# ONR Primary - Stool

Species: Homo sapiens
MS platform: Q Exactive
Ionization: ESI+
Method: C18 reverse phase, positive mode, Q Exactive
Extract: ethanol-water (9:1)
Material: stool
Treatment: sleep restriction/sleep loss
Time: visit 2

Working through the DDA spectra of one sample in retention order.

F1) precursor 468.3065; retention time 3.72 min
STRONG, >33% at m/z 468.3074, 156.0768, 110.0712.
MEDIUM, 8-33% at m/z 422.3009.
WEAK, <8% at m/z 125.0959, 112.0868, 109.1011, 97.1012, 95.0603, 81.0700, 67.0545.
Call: C24H42N3O6+; most likely C24H41N3O6 as [M+H]+. No structure assigned. Confidence 0.95.
Fragment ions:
67.0545 C5H7+
81.0700 C6H9+
95.0603 C5H7N2+
97.1012 C7H13+
109.1011 C8H13+
110.0712 C5H8N3+
112.0868 C5H10N3+
125.0959 C8H13O+
156.0768 C6H10N3O2+
422.3009 C23H40N3O4+ (loss of CH2O2)
468.3074 precursor

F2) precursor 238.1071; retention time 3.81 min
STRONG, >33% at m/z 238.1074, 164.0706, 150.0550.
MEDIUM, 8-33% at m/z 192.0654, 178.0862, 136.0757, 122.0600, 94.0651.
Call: The ion is C12H16NO4+. Confidence 1.00.
Fragment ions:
94.0651 C6H8N+
122.0600 C7H8NO+
136.0757 C8H10NO+
150.0550 C8H8NO2+ (loss of C4H8O2)
164.0706 C9H10NO2+ (loss of C3H6O2)
178.0862 C10H12NO2+ (loss of C2H4O2)
192.0654 C10H10NO3+ (loss of C2H6O)
238.1074 precursor

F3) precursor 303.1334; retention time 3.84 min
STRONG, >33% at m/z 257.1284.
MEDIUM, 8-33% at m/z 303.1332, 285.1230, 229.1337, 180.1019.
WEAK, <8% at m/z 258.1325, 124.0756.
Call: C16H19N2O4+; most likely C16H18N2O4 as [M+H]+. No structure assigned. Confidence 0.92.
Structure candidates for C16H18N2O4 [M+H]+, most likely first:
C=CC1=C(C)C(=CC2=C(C)C(CCC(=O)O)C(=O)N2)NC1=O, p=0.17
something else, p=0.83
Fragment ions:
124.0756 C7H10NO+
180.1019 C10H14NO2+
229.1337 C14H17N2O+ (loss of C2H2O3)
257.1284 C15H17N2O2+ (loss of CH2O2)
285.1230 C16H17N2O3+ (loss of H2O)
303.1332 precursor

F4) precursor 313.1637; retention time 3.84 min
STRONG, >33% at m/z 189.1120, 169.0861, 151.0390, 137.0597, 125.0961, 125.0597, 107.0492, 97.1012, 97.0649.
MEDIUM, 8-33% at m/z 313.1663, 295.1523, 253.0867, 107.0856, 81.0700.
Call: The ion is C16H25O6+. Confidence 0.98.
Fragment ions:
81.0700 C6H9+
97.0649 C6H9O+
97.1012 C7H13+
107.0492 C7H7O+
107.0856 C8H11+
125.0597 C7H9O2+
125.0961 C8H13O+
137.0597 C8H9O2+
151.0390 C8H7O3+
169.0861 C9H13O3+
189.1120 C9H17O4+
313.1663 precursor

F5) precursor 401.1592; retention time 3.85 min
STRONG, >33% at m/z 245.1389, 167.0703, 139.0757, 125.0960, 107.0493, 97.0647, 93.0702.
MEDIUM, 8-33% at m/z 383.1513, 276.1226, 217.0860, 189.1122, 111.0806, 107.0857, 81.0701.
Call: The ion is C22H25O7+. Confidence 0.95.
Fragment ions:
81.0701 C6H9+
93.0702 C7H9+
97.0647 C6H9O+
107.0493 C7H7O+
107.0857 C8H11+
111.0806 C7H11O+
125.0960 C8H13O+
139.0757 C8H11O2+
167.0703 C9H11O3+
189.1122 C9H17O4+
217.0860 C13H13O3+
